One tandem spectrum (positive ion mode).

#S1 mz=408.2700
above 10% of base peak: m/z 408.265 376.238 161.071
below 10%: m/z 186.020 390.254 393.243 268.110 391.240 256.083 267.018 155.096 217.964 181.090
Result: No annotation. Retention 58.0 min.

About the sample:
Organism or sample type: Streptomyces coelicolor
MS platform: Diones UltiMate 3000
Preparation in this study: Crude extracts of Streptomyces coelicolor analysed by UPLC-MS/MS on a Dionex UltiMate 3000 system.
Data set: Streptomyces data August 2019
